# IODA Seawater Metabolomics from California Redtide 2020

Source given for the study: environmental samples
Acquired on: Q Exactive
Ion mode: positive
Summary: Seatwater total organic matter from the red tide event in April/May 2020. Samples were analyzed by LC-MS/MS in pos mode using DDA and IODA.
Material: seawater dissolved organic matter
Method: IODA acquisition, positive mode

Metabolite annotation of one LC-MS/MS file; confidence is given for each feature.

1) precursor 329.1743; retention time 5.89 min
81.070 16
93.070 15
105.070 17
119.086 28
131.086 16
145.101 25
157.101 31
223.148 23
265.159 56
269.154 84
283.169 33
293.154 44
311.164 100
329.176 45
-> Level 4: C20H25O4+.
Peak assignments: m/z 81.070 C6H9+; m/z 93.070 C7H9+; m/z 105.070 C8H9+; m/z 119.086 C9H11+; m/z 157.101 C12H13+; m/z 223.148 C17H19+; m/z 265.159 C19H21O+ loss of CH2O2 + H2O; m/z 269.154 C18H21O2+ loss of C2H4O2; m/z 283.169 C19H23O2+ loss of CH2O2; m/z 293.154 C20H21O2+ loss of 2 H2O; m/z 311.164 C20H23O3+ loss of H2O; m/z 329.176 precursor

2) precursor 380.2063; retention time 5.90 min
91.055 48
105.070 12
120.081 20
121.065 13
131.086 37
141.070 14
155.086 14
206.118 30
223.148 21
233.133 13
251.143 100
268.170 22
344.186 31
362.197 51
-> The ion is C20H30NO6+. (p = 1.00).
Peak assignments: m/z 91.055 C7H7+; m/z 105.070 C8H9+; m/z 120.081 C8H10N+; m/z 121.065 C8H9O+; m/z 141.070 C11H9+; m/z 155.086 C12H11+; m/z 206.118 C12H16NO2+; m/z 223.148 C17H19+; m/z 233.133 C18H17+; m/z 251.143 C18H19O+; m/z 268.170 C18H22NO+; m/z 344.186 C20H26NO4+ loss of 2 H2O; m/z 362.197 C20H28NO5+ loss of H2O

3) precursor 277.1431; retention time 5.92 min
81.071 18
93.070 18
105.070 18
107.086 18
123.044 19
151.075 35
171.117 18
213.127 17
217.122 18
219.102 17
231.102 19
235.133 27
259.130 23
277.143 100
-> The ion is C16H21O4+. (p = 1.00).
Peak assignments: m/z 81.071 C6H9+; m/z 93.070 C7H9+; m/z 105.070 C8H9+; m/z 107.086 C8H11+; m/z 123.044 C7H7O2+; m/z 151.075 C9H11O2+; m/z 171.117 C13H15+; m/z 213.127 C15H17O+ loss of CH2O2 + H2O; m/z 217.122 C14H17O2+ loss of C2H4O2; m/z 219.102 C13H15O3+ loss of C3H6O; m/z 231.102 C14H15O3+ loss of C2H6O; m/z 235.133 C14H19O3+ loss of C2H2O; m/z 277.143 precursor
